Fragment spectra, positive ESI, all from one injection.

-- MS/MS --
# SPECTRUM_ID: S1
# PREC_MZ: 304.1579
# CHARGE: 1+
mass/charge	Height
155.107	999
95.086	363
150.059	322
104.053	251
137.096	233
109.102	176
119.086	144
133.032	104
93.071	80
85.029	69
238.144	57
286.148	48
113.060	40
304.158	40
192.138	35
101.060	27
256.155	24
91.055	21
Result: Ion C14H26NO4S+, likely [M+H]+ of C14H25NO4S; structure open. Class: Carboxylic acids and derivatives. Estimated probability 0.99. Eluted at 400 s.
Chance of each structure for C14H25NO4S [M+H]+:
- 0.11 CCCCCC(=O)CCC(=O)NC(CCSC)C(=O)O (in silico)
- 0.06 CSCCC(NC(=O)CCC(=O)CCC(C)C)C(=O)O (in silico)
- 0.83 something else
Peaks:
- 85.029 = C4H5O2+
- 93.071 = C7H9+
- 95.086 = C7H11+
- 104.053 = C4H10NS+
- 109.102 = C8H13+
- 119.086 = C9H11+
- 133.032 = C5H9O2S+
- 137.096 = C9H13O+
- 150.059 = C5H12NO2S+
- 155.107 = C9H15O2+
- 238.144 = C13H20NO3+
- 286.148 = C14H24NO3S+
- 304.158 = C14H26NO4S+ precursor

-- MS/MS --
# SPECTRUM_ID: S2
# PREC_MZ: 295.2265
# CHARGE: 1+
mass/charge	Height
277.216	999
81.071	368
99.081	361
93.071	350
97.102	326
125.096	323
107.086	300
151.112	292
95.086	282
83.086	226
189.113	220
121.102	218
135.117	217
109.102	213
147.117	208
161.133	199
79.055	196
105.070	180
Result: The ion is C18H31O3+. Estimated probability 1.00. Eluted at 401 s.
Peaks:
- 79.055 = C6H7+
- 81.071 = C6H9+
- 83.086 = C6H11+
- 93.071 = C7H9+
- 95.086 = C7H11+
- 97.102 = C7H13+
- 99.081 = C6H11O+
- 105.070 = C8H9+
- 107.086 = C8H11+
- 109.102 = C8H13+
- 121.102 = C9H13+
- 125.096 = C8H13O+
- 135.117 = C10H15+
- 147.117 = C11H15+
- 151.112 = C10H15O+
- 161.133 = C12H17+
- 277.216 = C18H29O2+

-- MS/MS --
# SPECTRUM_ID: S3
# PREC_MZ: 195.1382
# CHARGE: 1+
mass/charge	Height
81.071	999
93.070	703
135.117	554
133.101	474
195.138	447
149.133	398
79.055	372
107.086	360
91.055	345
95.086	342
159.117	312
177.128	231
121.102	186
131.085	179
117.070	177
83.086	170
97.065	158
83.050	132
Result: The ion is C12H19O2+. Estimated probability 1.00. Eluted at 403 s.
Peaks:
- 79.055 = C6H7+
- 81.071 = C6H9+
- 83.050 = C5H7O+
- 83.086 = C6H11+
- 91.055 = C7H7+
- 93.070 = C7H9+
- 95.086 = C7H11+
- 97.065 = C6H9O+
- 107.086 = C8H11+
- 117.070 = C9H9+
- 121.102 = C9H13+
- 131.085 = C10H11+
- 133.101 = C10H13+
- 135.117 = C10H15+
- 149.133 = C11H17+
- 159.117 = C12H15+
- 177.128 = C12H17O+
- 195.138 = C12H19O2+ precursor

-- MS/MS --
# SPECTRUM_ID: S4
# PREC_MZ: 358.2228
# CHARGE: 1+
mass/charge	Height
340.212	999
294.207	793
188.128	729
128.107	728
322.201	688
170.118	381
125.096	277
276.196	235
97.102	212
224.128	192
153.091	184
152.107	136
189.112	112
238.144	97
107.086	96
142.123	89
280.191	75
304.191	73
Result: The ion is C18H32NO6+. Estimated probability 0.99. Eluted at 404 s.
Peaks:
- 97.102 = C7H13+
- 107.086 = C8H11+
- 125.096 = C8H13O+
- 128.107 = C7H14NO+
- 142.123 = C8H16NO+
- 152.107 = C9H14NO+
- 153.091 = C9H13O2+
- 170.118 = C9H16NO2+
- 188.128 = C9H18NO3+
- 189.112 = C9H17O4+
- 224.128 = C12H18NO3+
- 238.144 = C13H20NO3+
- 276.196 = C17H26NO2+
- 280.191 = C16H26NO3+
- 294.207 = C17H28NO3+
- 304.191 = C18H26NO3+
- 322.201 = C18H28NO4+
- 340.212 = C18H30NO5+

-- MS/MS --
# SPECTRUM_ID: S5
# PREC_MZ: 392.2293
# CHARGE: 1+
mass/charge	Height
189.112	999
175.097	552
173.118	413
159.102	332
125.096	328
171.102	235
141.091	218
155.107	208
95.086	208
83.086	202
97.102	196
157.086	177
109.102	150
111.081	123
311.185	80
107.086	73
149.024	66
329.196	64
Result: Ion C18H34NO8+, likely [M+NH4]+ of C18H30O8; structure open. Estimated probability 0.97. Eluted at 406 s.
Chance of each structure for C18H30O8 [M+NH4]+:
- 0.22 O=C(O)CCCCCCCC(=O)OCOC(=O)CCCCCCC(=O)O (in silico)
- 0.06 9-(8-carboxyoctanoylperoxy)-9-oxononanoic acid, O=C(O)CCCCCCCC(=O)OOC(=O)CCCCCCCC(=O)O
- 0.72 something else
Peaks:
- 83.086 = C6H11+
- 95.086 = C7H11+
- 97.102 = C7H13+
- 107.086 = C8H11+
- 109.102 = C8H13+
- 111.081 = C7H11O+
- 125.096 = C8H13O+
- 141.091 = C8H13O2+
- 149.024 = C8H5O3+
- 155.107 = C9H15O2+
- 157.086 = C8H13O3+
- 159.102 = C8H15O3+
- 171.102 = C9H15O3+
- 173.118 = C9H17O3+
- 175.097 = C8H15O4+
- 189.112 = C9H17O4+

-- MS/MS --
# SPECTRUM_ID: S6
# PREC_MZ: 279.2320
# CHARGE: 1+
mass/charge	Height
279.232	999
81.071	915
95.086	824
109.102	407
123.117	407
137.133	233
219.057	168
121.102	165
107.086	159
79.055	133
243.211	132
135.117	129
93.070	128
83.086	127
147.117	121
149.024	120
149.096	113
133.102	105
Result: [M+H]+ of C18H30O2. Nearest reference: FA 18:3; the fit is partial. (fatty acid). Eluted at 411 s.
Peaks:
- 79.055 = C6H7+
- 81.071 = C6H9+
- 83.086 = C6H11+
- 93.070 = C7H9+
- 95.086 = C7H11+
- 107.086 = C8H11+
- 109.102 = C8H13+
- 121.102 = C9H13+
- 123.117 = C9H15+
- 133.102 = C10H13+
- 135.117 = C10H15+
- 137.133 = C10H17+
- 147.117 = C11H15+
- 149.096 = C10H13O+
- 279.232 = C18H31O2+ precursor

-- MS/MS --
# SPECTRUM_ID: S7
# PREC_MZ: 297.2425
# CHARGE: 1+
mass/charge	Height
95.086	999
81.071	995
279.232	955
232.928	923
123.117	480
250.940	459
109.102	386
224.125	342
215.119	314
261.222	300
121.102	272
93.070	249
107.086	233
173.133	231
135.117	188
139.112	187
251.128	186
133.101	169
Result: The ion is C18H33O3+. Estimated probability 1.00. Eluted at 413 s.
Peaks:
- 81.071 = C6H9+
- 93.070 = C7H9+
- 95.086 = C7H11+
- 107.086 = C8H11+
- 109.102 = C8H13+
- 121.102 = C9H13+
- 123.117 = C9H15+
- 133.101 = C10H13+
- 135.117 = C10H15+
- 139.112 = C9H15O+
- 261.222 = C18H29O+
- 279.232 = C18H31O2+

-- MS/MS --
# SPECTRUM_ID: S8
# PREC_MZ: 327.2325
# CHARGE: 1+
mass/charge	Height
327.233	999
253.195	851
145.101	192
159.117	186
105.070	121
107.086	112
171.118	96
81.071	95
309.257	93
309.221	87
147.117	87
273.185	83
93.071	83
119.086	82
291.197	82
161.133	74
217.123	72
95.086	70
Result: The ion is C22H31O2+. Estimated probability 0.99. Eluted at 413 s.
Peaks:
- 81.071 = C6H9+
- 93.071 = C7H9+
- 95.086 = C7H11+
- 105.070 = C8H9+
- 107.086 = C8H11+
- 119.086 = C9H11+
- 145.101 = C11H13+
- 147.117 = C11H15+
- 159.117 = C12H15+
- 161.133 = C12H17+
- 171.118 = C13H15+
- 217.123 = C14H17O2+
- 253.195 = C19H25+
- 273.185 = C18H25O2+
- 327.233 = C22H31O2+ precursor

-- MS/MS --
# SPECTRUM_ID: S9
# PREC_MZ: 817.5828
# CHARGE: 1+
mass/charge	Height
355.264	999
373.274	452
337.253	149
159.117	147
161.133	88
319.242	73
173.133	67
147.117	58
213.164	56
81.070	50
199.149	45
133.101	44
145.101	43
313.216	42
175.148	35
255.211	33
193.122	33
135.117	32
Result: The ion is C48H81O10+. Class: Steroids and steroid derivatives. Estimated probability 1.00. Eluted at 414 s.
Chance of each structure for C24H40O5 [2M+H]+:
- 0.30 Muricholic acid, CC(CCC(=O)O)C1CCC2C3C(O)C(O)C4CC(O)CCC4(C)C3CCC12C
- 0.70 something else
Peaks:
- 81.070 = C6H9+
- 133.101 = C10H13+
- 145.101 = C11H13+
- 147.117 = C11H15+
- 159.117 = C12H15+
- 161.133 = C12H17+
- 173.133 = C13H17+
- 199.149 = C15H19+
- 213.164 = C16H21+
- 313.216 = C21H29O2+
- 319.242 = C24H31+
- 337.253 = C24H33O+
- 355.264 = C24H35O2+
- 373.274 = C24H37O3+

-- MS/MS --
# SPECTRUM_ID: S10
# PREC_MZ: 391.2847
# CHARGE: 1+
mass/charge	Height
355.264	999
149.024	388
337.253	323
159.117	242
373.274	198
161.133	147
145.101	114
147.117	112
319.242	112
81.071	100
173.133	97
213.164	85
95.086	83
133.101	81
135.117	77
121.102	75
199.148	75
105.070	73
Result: The ion is C24H39O4+. Class: Steroids and steroid derivatives. Estimated probability 1.00. Eluted at 416 s.
Peaks:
- 81.071 = C6H9+
- 95.086 = C7H11+
- 105.070 = C8H9+
- 121.102 = C9H13+
- 133.101 = C10H13+
- 135.117 = C10H15+
- 145.101 = C11H13+
- 147.117 = C11H15+
- 149.024 = C8H5O3+
- 159.117 = C12H15+
- 161.133 = C12H17+
- 173.133 = C13H17+
- 199.148 = C15H19+
- 213.164 = C16H21+
- 319.242 = C24H31+
- 337.253 = C24H33O+
- 355.264 = C24H35O2+
- 373.274 = C24H37O3+

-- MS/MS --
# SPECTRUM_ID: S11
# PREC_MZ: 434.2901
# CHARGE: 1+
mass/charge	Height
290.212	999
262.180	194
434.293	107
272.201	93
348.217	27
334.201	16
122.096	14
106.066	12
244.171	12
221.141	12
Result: The ion is C25H40NO5+. Estimated probability 0.92. Eluted at 417 s.
Peaks:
- 262.180 = C16H24NO2+
- 272.201 = C18H26NO+
- 290.212 = C18H28NO2+
- 434.293 = C25H40NO5+ precursor

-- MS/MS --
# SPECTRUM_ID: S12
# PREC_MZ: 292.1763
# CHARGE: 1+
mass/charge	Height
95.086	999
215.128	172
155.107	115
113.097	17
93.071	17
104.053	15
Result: Ion C13H26NO6+, likely [M+NH4]+ of C13H22O6; structure open. Class: Carboxylic acids and derivatives. Estimated probability 1.00. Eluted at 417 s.
Peaks:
- 95.086 = C7H11+
- 155.107 = C9H15O2+
- 215.128 = C11H19O4+

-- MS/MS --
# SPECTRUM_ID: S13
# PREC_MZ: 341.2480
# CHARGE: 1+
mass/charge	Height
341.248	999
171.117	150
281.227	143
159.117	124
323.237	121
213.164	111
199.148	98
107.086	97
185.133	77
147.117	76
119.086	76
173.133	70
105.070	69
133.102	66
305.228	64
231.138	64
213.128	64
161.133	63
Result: The ion is C23H33O2+. Class: Steroids and steroid derivatives. Estimated probability 1.00. Eluted at 419 s.
Peaks:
- 105.070 = C8H9+
- 107.086 = C8H11+
- 119.086 = C9H11+
- 133.102 = C10H13+
- 147.117 = C11H15+
- 159.117 = C12H15+
- 161.133 = C12H17+
- 171.117 = C13H15+
- 173.133 = C13H17+
- 185.133 = C14H17+
- 199.148 = C15H19+
- 213.128 = C15H17O+
- 213.164 = C16H21+
- 231.138 = C15H19O2+
- 281.227 = C21H29+
- 305.228 = C23H29+
- 323.237 = C23H31O+
- 341.248 = C23H33O2+ precursor

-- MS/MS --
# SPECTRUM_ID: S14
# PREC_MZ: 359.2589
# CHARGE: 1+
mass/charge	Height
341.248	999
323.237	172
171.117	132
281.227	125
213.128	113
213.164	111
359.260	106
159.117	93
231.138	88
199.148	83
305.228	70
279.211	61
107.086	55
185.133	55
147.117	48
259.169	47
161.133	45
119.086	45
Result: The ion is C23H35O3+. Class: Steroids and steroid derivatives. Estimated probability 1.00. Eluted at 419 s.
Peaks:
- 107.086 = C8H11+
- 119.086 = C9H11+
- 147.117 = C11H15+
- 159.117 = C12H15+
- 161.133 = C12H17+
- 171.117 = C13H15+
- 185.133 = C14H17+
- 199.148 = C15H19+
- 213.128 = C15H17O+
- 231.138 = C15H19O2+
- 259.169 = C17H23O2+
- 279.211 = C21H27+
- 281.227 = C21H29+
- 305.228 = C23H29+
- 323.237 = C23H31O+
- 341.248 = C23H33O2+
- 359.260 = C23H35O3+ precursor

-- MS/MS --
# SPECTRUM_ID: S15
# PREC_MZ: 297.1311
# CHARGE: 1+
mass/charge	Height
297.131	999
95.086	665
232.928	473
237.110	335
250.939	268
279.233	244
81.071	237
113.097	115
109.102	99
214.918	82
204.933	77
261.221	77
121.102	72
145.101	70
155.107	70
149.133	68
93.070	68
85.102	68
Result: Ion C13H22NaO6+, likely [M+Na]+ of C13H22O6; structure open. Class: Carboxylic acids and derivatives. Estimated probability 0.91. Eluted at 419 s.
Chance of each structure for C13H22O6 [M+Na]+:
- 0.14 2,2-bis(acetyloxymethyl)pentyl acetate, CCCC(COC(C)=O)(COC(C)=O)COC(C)=O
- 0.06 4,7-diacetyloxyheptyl acetate, CC(=O)OCCCC(CCCOC(C)=O)OC(C)=O
- 0.06 (3,5-diacetyloxy-2,4-dimethylpentyl) acetate, CC(=O)OCC(C)C(OC(C)=O)C(C)COC(C)=O
- 0.06 CCCCC(OC(C)=O)C(COC(C)=O)OC(C)=O (in silico)
- 0.68 something else
Peaks:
- 81.071 = C6H9+
- 85.102 = C6H13+
- 93.070 = C7H9+
- 95.086 = C7H11+
- 109.102 = C8H13+
- 113.097 = C7H13O+
- 121.102 = C9H13+
- 145.101 = C11H13+
- 149.133 = C11H17+
- 155.107 = C9H15O2+
- 237.110 = C11H18NaO4+
- 297.131 = C13H22NaO6+ precursor

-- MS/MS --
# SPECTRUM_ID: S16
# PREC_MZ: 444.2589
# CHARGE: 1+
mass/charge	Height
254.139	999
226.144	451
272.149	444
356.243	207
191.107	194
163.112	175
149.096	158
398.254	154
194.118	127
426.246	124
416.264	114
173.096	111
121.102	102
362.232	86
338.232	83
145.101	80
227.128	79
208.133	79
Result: Ion C22H38NO8+, likely [M+H]+ of C22H37NO8; structure open. Estimated probability 0.75. Eluted at 420 s.
Peaks:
- 121.102 = C9H13+
- 145.101 = C11H13+
- 149.096 = C10H13O+
- 163.112 = C11H15O+
- 173.096 = C12H13O+
- 191.107 = C12H15O2+
- 194.118 = C11H16NO2+
- 208.133 = C12H18NO2+
- 226.144 = C12H20NO3+
- 227.128 = C12H19O4+
- 254.139 = C13H20NO4+
- 272.149 = C13H22NO5+
- 356.243 = C19H34NO5+
- 398.254 = C21H36NO6+

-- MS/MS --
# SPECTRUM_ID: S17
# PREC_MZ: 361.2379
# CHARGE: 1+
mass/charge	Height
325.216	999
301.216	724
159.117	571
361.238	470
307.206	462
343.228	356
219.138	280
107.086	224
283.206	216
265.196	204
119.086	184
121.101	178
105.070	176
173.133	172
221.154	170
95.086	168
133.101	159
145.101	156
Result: The ion is C22H33O4+. Estimated probability 0.99. Eluted at 424 s.
Peaks:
- 95.086 = C7H11+
- 105.070 = C8H9+
- 107.086 = C8H11+
- 119.086 = C9H11+
- 121.101 = C9H13+
- 133.101 = C10H13+
- 145.101 = C11H13+
- 159.117 = C12H15+
- 173.133 = C13H17+
- 219.138 = C14H19O2+
- 221.154 = C14H21O2+
- 265.196 = C20H25+
- 283.206 = C20H27O+
- 307.206 = C22H27O+
- 325.216 = C22H29O2+
- 343.228 = C22H31O3+
- 361.238 = C22H33O4+ precursor

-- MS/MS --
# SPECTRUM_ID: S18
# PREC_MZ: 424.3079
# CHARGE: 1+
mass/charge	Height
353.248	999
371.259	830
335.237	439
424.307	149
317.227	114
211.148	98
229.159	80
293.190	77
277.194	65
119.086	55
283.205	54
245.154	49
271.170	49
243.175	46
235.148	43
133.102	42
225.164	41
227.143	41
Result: The ion is C24H42NO5+. Class: Steroids and steroid derivatives. Estimated probability 1.00. Eluted at 426 s.
Peaks:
- 119.086 = C9H11+
- 133.102 = C10H13+
- 211.148 = C16H19+
- 225.164 = C17H21+
- 229.159 = C16H21O+
- 293.190 = C21H25O+
- 335.237 = C24H31O+
- 353.248 = C24H33O2+
- 371.259 = C24H35O3+
- 424.307 = C24H42NO5+ precursor

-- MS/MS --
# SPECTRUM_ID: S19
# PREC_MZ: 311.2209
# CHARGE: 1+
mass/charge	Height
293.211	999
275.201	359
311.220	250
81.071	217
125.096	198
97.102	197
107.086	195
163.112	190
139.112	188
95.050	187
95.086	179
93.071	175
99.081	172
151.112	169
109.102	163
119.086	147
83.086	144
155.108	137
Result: The ion is C18H31O4+. Estimated probability 1.00. Eluted at 430 s.
Peaks:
- 81.071 = C6H9+
- 83.086 = C6H11+
- 93.071 = C7H9+
- 95.050 = C6H7O+
- 95.086 = C7H11+
- 97.102 = C7H13+
- 99.081 = C6H11O+
- 107.086 = C8H11+
- 109.102 = C8H13+
- 119.086 = C9H11+
- 125.096 = C8H13O+
- 139.112 = C9H15O+
- 151.112 = C10H15O+
- 155.108 = C9H15O2+
- 163.112 = C11H15O+
- 275.201 = C18H27O2+
- 293.211 = C18H29O3+
- 311.220 = C18H31O4+ precursor

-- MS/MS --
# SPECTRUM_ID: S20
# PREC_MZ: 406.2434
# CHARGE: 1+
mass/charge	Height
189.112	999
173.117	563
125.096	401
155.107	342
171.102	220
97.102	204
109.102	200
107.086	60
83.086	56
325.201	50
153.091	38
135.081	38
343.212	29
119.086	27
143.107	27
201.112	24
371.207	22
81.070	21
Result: Ion C19H36NO8+, likely [M+NH4]+ of C19H32O8; structure open. Class: Fatty Acyls. Estimated probability 0.97. Eluted at 432 s.
Chance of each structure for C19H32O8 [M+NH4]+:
- 0.20 9-(8-carboxyoctanoyloxymethoxy)-9-oxononanoic acid, O=C(O)CCCCCCCC(=O)OCOC(=O)CCCCCCCC(=O)O
- 0.03 O=C(O)CCCCCCCC(=O)OC(CCCCCCCC(=O)O)C(=O)O (in silico)
- 0.77 something else
Peaks:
- 83.086 = C6H11+
- 97.102 = C7H13+
- 107.086 = C8H11+
- 109.102 = C8H13+
- 125.096 = C8H13O+
- 155.107 = C9H15O2+
- 171.102 = C9H15O3+
- 173.117 = C9H17O3+
- 189.112 = C9H17O4+
- 325.201 = C18H29O5+

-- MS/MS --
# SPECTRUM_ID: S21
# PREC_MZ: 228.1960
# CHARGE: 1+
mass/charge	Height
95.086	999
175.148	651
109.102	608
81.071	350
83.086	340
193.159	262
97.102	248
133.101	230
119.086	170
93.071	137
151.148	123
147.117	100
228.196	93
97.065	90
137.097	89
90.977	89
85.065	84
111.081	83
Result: The ion is C13H26NO2+. Class: Fatty Acyls. Estimated probability 1.00. Eluted at 433 s.
Peaks:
- 81.071 = C6H9+
- 83.086 = C6H11+
- 85.065 = C5H9O+
- 93.071 = C7H9+
- 95.086 = C7H11+
- 97.065 = C6H9O+
- 97.102 = C7H13+
- 109.102 = C8H13+
- 111.081 = C7H11O+
- 119.086 = C9H11+
- 133.101 = C10H13+
- 147.117 = C11H15+
- 151.148 = C11H19+
- 175.148 = C13H19+
- 193.159 = C13H21O+
- 228.196 = C13H26NO2+ precursor

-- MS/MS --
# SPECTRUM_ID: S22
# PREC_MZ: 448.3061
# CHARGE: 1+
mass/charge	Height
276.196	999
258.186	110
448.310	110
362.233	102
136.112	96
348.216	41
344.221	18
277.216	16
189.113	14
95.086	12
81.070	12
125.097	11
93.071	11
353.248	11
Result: The ion is C26H42NO5+. Estimated probability 0.99. Eluted at 434 s.
Peaks:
- 136.112 = C9H14N+
- 258.186 = C17H24NO+
- 276.196 = C17H26NO2+
- 362.233 = C21H32NO4+
- 448.310 = C26H42NO5+ precursor

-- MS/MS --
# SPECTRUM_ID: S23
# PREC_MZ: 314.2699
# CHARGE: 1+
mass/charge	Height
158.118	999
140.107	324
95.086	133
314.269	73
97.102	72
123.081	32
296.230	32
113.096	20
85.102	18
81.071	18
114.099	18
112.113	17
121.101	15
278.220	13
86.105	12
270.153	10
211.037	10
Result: The ion is C18H36NO3+. Estimated probability 1.00. Eluted at 435 s.
Peaks:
- 95.086 = C7H11+
- 97.102 = C7H13+
- 140.107 = C8H14NO+
- 158.118 = C8H16NO2+
- 314.269 = C18H36NO3+ precursor

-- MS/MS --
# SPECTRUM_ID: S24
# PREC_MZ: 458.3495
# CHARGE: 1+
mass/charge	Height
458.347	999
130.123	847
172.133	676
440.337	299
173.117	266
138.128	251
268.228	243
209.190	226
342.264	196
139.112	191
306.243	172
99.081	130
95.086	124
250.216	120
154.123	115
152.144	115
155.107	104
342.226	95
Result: The ion is C25H48NO6+. Estimated probability 0.92. Eluted at 440 s.
Peaks:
- 95.086 = C7H11+
- 99.081 = C6H11O+
- 130.123 = C7H16NO+
- 138.128 = C9H16N+
- 139.112 = C9H15O+
- 152.144 = C10H18N+
- 154.123 = C9H16NO+
- 155.107 = C9H15O2+
- 172.133 = C9H18NO2+
- 173.117 = C9H17O3+
- 209.190 = C14H25O+
- 268.228 = C16H30NO2+
- 342.264 = C19H36NO4+
- 440.337 = C25H46NO5+
- 458.347 = C25H48NO6+ precursor

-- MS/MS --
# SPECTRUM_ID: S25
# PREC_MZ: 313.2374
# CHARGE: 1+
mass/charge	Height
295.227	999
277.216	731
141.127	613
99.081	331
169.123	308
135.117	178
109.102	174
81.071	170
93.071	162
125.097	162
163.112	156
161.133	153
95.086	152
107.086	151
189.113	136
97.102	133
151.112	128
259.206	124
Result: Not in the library, but it fragments like FA 18:2;O offset by +15.9949 = +O. Likely C18H32O4, observed as [M+H]+. The formula is firmer than the structure. Eluted at 444 s.
Peaks:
- 81.071 = C6H9+
- 93.071 = C7H9+
- 95.086 = C7H11+
- 97.102 = C7H13+
- 99.081 = C6H11O+
- 107.086 = C8H11+
- 109.102 = C8H13+
- 125.097 = C8H13O+
- 135.117 = C10H15+
- 151.112 = C10H15O+
- 161.133 = C12H17+
- 163.112 = C11H15O+
- 169.123 = C10H17O2+
- 259.206 = C18H27O+
- 277.216 = C18H29O2+
- 295.227 = C18H31O3+

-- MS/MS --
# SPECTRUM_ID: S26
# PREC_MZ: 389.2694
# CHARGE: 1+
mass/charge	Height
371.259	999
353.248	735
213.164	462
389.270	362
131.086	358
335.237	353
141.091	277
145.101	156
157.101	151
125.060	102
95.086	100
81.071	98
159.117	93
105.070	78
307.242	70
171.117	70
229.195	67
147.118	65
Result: The ion is C24H37O4+. Class: Steroids and steroid derivatives. Estimated probability 1.00. Eluted at 450 s.
Peaks:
- 81.071 = C6H9+
- 95.086 = C7H11+
- 105.070 = C8H9+
- 125.060 = C7H9O2+
- 131.086 = C10H11+
- 141.091 = C8H13O2+
- 145.101 = C11H13+
- 147.118 = C11H15+
- 157.101 = C12H13+
- 159.117 = C12H15+
- 171.117 = C13H15+
- 213.164 = C16H21+
- 229.195 = C17H25+
- 335.237 = C24H31O+
- 353.248 = C24H33O2+
- 371.259 = C24H35O3+
- 389.270 = C24H37O4+ precursor

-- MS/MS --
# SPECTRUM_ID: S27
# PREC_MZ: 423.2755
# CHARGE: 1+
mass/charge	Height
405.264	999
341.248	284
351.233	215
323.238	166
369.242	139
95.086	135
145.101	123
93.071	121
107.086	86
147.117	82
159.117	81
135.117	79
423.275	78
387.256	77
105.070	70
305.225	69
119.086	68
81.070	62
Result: Ion C24H39O6+, likely [M+H]+ of C24H38O6; structure open. Estimated probability 0.92. Eluted at 454 s.
Peaks:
- 81.070 = C6H9+
- 93.071 = C7H9+
- 95.086 = C7H11+
- 105.070 = C8H9+
- 107.086 = C8H11+
- 119.086 = C9H11+
- 135.117 = C10H15+
- 145.101 = C11H13+
- 147.117 = C11H15+
- 159.117 = C12H15+
- 323.238 = C23H31O+
- 341.248 = C23H33O2+
- 351.233 = C24H31O2+
- 369.242 = C24H33O3+
- 387.256 = C24H35O4+
- 405.264 = C24H37O5+
- 423.275 = C24H39O6+ precursor

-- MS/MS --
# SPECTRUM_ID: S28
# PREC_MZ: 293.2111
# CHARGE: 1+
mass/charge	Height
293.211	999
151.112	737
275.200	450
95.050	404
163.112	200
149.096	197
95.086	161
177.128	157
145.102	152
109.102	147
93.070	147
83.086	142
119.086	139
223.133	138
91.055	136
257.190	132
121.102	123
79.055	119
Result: The ion is C18H29O3+. Estimated probability 1.00. Eluted at 456 s.
Peaks:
- 79.055 = C6H7+
- 83.086 = C6H11+
- 91.055 = C7H7+
- 93.070 = C7H9+
- 95.050 = C6H7O+
- 95.086 = C7H11+
- 109.102 = C8H13+
- 119.086 = C9H11+
- 121.102 = C9H13+
- 145.102 = C11H13+
- 149.096 = C10H13O+
- 151.112 = C10H15O+
- 163.112 = C11H15O+
- 177.128 = C12H17O+
- 223.133 = C13H19O3+
- 257.190 = C18H25O+
- 275.200 = C18H27O2+
- 293.211 = C18H29O3+ precursor

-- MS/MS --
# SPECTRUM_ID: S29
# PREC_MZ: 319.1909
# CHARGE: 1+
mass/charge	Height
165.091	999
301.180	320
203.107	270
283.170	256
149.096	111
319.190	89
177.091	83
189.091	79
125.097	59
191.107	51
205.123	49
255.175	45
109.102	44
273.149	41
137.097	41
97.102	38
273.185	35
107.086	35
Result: The ion is C19H27O4+. Estimated probability 1.00. Eluted at 456 s.
Peaks:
- 109.102 = C8H13+
- 125.097 = C8H13O+
- 137.097 = C9H13O+
- 149.096 = C10H13O+
- 165.091 = C10H13O2+
- 177.091 = C11H13O2+
- 189.091 = C12H13O2+
- 191.107 = C12H15O2+
- 203.107 = C13H15O2+
- 205.123 = C13H17O2+
- 255.175 = C18H23O+
- 273.149 = C17H21O3+
- 283.170 = C19H23O2+
- 301.180 = C19H25O3+
- 319.190 = C19H27O4+ precursor

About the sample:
Species: Mus musculus
Instrument: Q Exactive
Study design: Mice were fed a normal, iron-enriched (0.6% Fe) or iron-depleted diet for about three months. Fecal metabolites were tracked over time to see how dietary iron changes the gut metabolome.
Method: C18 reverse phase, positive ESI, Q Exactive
Extract: methanol-water (4:1)
Health: healthy
Treatment: iron-enriched diet (0.6% Fe)
Time: day 75
Material: feces
Project: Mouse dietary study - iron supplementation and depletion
